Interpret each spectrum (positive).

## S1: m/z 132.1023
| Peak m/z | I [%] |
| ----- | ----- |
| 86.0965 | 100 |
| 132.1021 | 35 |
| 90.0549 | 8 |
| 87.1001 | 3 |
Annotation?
Ion C6H14NO2+, likely [M+H]+ of C6H13NO2; structure open. Class: Carboxylic acids and derivatives. (p = 0.99). Retention 18 s.
Candidates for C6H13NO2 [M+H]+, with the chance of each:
10% 2-(propylamino)propanoic acid, CCCNC(C)C(=O)O
9% Leucine, CC(C)CC(N)C(=O)O
81% something else

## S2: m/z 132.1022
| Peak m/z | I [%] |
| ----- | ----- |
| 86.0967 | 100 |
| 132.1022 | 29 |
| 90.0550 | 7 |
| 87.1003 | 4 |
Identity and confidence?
Ion C6H14NO2+, likely [M+H]+ of C6H13NO2; structure open. Class: Carboxylic acids and derivatives. (p = 0.97). Retention 19 s.
Candidates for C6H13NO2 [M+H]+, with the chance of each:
47% Leucine, CC(C)CC(N)C(=O)O
6% Isoleucine, CCC(C)C(N)C(=O)O
47% something else

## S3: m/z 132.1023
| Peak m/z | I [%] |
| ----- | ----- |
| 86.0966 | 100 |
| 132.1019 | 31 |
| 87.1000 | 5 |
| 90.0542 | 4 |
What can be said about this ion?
Ion C6H14NO2+, likely [M+H]+ of C6H13NO2; structure open. Class: Carboxylic acids and derivatives. (p = 0.99). Retention 20 s.
Candidates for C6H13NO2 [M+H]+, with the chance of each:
10% 2-(propylamino)propanoic acid, CCCNC(C)C(=O)O
9% Leucine, CC(C)CC(N)C(=O)O
81% something else

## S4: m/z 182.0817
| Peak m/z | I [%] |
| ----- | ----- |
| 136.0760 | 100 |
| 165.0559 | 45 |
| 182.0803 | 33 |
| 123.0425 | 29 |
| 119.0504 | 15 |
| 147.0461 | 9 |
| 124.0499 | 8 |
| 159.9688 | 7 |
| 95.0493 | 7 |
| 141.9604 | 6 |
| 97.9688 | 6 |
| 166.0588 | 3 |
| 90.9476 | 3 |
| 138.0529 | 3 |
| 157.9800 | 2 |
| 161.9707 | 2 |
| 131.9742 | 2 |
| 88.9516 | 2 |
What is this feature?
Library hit: Tyrosine; C9H11NO3; [M+H]+; NC(Cc1ccc(O)cc1)C(=O)O. Belongs to Organic acids and derivatives > Carboxylic acids and derivatives. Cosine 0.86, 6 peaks. Retention 24 s.

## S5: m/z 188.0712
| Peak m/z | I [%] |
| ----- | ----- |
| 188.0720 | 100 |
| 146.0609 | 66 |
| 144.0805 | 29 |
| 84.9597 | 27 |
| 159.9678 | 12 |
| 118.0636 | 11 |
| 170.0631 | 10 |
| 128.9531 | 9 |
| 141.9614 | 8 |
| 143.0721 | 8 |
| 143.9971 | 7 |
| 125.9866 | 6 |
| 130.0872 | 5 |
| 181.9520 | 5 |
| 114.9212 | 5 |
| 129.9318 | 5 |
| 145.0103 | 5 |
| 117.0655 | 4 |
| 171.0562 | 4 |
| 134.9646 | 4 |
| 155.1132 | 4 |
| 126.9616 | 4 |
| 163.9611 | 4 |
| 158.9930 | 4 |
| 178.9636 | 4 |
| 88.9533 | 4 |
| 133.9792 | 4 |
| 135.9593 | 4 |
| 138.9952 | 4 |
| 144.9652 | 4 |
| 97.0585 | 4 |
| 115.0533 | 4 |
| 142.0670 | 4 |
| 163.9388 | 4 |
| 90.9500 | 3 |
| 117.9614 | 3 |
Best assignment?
Composition C11H10NO2+; not identified further. (p = 0.99). Retention 79 s.

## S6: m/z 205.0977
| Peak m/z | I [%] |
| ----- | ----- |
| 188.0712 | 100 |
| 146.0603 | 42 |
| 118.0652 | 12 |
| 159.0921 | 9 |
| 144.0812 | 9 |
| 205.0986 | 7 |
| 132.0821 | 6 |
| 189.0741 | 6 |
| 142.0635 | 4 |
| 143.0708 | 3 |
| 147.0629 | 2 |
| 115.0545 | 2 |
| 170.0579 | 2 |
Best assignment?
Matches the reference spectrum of Tryptophan. Formula C11H12N2O2, ion [M+H]+, structure NC(Cc1c[nH]c2ccccc12)C(=O)O. Ambiguous: O=C(O)CNCc1c[nH]c2ccccc12 fits too. Class: Organoheterocyclic compounds / Indoles and derivatives. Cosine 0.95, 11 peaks. Retention 96 s.

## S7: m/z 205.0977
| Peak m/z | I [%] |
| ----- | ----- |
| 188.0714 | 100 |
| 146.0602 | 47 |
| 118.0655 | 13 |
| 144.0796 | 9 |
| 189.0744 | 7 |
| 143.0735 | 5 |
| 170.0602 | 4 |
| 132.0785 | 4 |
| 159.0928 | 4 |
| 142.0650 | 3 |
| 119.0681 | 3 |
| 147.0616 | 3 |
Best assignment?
Putatively Tryptophan (C11H12N2O2, [M+H]+): NC(Cc1c[nH]c2ccccc12)C(=O)O The spectrum does not separate it from O=C(O)CNCc1c[nH]c2ccccc12. Class: Organoheterocyclic compounds / Indoles and derivatives. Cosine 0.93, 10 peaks. Retention 98 s.

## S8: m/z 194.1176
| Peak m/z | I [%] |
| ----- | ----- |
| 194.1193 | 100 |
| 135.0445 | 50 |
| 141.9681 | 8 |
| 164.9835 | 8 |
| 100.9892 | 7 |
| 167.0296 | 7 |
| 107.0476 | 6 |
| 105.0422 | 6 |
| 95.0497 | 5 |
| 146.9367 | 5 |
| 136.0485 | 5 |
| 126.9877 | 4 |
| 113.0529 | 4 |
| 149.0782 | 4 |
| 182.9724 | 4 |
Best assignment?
Composition C11H16NO2+; not identified further. (p = 0.99). Retention 98 s.

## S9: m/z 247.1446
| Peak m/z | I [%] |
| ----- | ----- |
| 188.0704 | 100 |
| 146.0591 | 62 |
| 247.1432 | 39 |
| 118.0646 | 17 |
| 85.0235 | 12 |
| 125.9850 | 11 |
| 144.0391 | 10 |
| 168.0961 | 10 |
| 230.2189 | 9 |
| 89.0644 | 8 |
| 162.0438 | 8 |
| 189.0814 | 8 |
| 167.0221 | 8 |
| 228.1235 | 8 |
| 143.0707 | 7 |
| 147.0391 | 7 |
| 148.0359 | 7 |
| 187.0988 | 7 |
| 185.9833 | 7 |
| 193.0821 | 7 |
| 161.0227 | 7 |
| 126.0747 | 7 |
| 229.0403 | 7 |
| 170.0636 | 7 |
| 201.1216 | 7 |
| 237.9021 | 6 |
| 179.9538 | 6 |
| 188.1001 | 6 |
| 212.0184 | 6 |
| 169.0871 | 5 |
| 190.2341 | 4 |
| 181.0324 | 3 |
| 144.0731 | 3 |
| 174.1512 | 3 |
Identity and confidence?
Composition C14H19N2O2+; not identified further. (p = 0.98). Retention 107 s.

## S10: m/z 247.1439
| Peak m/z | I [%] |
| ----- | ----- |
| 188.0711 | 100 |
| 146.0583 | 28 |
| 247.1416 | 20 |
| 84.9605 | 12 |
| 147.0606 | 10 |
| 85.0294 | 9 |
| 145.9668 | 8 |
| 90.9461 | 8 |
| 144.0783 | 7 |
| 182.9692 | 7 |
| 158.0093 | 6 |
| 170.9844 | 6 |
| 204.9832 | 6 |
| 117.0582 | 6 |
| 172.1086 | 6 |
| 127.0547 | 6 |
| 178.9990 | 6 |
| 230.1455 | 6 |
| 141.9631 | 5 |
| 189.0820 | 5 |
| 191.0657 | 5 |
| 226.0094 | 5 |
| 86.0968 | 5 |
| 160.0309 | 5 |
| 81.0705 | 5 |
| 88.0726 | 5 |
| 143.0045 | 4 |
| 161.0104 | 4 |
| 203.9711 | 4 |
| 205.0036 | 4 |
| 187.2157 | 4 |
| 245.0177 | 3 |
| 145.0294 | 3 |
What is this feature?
Composition C14H19N2O2+; not identified further. (p = 0.99). Retention 110 s.

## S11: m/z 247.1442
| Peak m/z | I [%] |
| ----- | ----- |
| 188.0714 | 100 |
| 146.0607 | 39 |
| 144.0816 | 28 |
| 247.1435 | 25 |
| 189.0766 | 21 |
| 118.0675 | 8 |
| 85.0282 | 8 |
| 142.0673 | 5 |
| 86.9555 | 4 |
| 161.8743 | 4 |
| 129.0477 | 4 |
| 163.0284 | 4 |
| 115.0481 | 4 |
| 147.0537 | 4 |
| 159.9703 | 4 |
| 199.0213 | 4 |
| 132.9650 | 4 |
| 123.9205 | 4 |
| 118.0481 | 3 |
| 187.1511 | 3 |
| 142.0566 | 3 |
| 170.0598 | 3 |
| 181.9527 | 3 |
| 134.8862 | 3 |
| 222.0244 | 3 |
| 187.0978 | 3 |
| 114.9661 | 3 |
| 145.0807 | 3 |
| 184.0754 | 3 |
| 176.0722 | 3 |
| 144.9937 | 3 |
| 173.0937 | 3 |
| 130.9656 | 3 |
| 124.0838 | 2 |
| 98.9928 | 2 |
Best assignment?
Composition C14H19N2O2+; not identified further. (p = 1.00). Retention 126 s.

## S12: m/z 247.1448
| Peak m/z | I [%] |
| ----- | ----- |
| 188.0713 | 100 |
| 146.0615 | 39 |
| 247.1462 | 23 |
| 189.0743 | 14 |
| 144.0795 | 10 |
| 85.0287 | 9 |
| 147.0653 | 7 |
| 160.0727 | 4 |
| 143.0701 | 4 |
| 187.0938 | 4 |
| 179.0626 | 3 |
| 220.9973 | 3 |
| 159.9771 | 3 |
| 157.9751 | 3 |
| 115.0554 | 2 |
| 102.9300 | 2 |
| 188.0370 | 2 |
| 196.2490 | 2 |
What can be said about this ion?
Composition C14H19N2O2+; not identified further. (p = 0.97). Retention 127 s.

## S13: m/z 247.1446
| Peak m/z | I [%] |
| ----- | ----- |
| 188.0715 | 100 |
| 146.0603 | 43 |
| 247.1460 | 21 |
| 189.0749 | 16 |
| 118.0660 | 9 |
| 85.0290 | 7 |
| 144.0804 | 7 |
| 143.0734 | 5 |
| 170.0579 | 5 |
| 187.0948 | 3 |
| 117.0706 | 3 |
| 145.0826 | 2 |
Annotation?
Composition C14H19N2O2+; not identified further. Class: Carboxylic acids and derivatives. (p = 1.00). Retention 131 s.

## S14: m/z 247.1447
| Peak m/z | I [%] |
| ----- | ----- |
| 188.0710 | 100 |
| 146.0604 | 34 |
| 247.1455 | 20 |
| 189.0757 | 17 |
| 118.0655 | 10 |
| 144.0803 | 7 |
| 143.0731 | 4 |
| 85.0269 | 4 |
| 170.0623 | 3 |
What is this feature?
Composition C14H19N2O2+; not identified further. Class: Carboxylic acids and derivatives. (p = 1.00). Retention 133 s.

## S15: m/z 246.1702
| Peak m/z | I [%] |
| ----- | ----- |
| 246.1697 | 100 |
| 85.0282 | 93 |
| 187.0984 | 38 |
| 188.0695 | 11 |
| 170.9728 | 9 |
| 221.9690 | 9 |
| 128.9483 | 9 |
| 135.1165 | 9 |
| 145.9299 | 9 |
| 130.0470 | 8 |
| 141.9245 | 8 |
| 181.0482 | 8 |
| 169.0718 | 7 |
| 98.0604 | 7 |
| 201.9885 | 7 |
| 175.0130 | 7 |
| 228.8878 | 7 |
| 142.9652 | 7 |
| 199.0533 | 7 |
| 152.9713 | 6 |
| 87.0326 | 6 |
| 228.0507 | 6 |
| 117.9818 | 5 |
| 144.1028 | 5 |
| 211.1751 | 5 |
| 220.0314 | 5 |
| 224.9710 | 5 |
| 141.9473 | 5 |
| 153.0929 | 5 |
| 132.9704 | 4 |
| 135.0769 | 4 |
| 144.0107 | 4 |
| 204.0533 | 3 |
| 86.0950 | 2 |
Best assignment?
Composition C12H24NO4+; not identified further. (p = 1.00). Retention 138 s.

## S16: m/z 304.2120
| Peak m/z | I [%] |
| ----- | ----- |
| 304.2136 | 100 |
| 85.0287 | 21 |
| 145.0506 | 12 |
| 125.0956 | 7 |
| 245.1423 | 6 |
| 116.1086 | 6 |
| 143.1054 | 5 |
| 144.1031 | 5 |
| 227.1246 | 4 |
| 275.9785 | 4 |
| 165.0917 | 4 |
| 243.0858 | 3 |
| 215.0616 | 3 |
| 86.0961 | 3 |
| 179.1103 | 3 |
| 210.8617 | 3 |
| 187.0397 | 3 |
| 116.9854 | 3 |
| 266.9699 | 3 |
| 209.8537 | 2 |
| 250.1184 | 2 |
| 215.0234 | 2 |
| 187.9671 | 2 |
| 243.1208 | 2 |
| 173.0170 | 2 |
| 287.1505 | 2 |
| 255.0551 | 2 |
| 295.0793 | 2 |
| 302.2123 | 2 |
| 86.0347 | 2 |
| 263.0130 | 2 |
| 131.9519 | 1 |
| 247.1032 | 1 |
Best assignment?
Level 3: CAR 8:0;O | C15H29NO5 | [M+H]+. Retention 192 s.

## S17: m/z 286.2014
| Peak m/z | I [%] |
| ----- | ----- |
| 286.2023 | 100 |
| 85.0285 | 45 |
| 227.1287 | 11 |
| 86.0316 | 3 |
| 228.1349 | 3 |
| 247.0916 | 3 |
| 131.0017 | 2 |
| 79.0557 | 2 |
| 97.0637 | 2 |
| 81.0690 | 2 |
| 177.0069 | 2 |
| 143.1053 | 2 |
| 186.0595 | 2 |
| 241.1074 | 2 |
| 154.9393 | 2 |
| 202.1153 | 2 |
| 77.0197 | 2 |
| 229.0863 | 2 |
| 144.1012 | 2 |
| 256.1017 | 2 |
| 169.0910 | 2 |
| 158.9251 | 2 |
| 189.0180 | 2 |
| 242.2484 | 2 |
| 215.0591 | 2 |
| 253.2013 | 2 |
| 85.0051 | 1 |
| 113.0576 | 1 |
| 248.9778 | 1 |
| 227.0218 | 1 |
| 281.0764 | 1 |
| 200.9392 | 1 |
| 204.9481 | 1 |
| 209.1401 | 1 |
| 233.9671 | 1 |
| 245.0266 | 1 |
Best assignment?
Level 3: CAR 8:1 | C15H27NO4 | [M+H]+. Retention 225 s.

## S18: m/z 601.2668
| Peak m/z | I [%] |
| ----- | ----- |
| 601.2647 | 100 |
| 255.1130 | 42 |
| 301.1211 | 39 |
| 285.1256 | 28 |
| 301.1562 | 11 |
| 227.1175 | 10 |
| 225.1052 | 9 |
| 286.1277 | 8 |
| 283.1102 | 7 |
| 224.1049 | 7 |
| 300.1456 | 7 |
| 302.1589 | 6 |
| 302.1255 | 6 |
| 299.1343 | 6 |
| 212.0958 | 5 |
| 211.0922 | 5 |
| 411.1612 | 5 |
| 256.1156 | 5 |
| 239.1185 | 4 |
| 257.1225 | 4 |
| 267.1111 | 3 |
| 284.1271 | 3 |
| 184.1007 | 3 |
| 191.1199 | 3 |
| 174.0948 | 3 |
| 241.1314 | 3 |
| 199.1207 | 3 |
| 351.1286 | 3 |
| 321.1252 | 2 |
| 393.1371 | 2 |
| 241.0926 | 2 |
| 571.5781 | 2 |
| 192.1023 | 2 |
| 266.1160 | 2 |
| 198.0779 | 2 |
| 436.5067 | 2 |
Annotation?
Ion C33H37N4O7+, likely [M+H]+ of C33H36N4O7; structure open. Class: Tetrapyrroles and derivatives. (p = 0.94). Retention 234 s.

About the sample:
Sample origin: Homo sapiens
Acquired on: maXis 4G
Preparation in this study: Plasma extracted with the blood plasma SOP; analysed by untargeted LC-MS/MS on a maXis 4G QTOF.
Clinical group: healthy
Material: blood plasma
Title: Nobel twin study blood plasma
Tags: blood, serum, twins, NAFLD, Cirrhosis
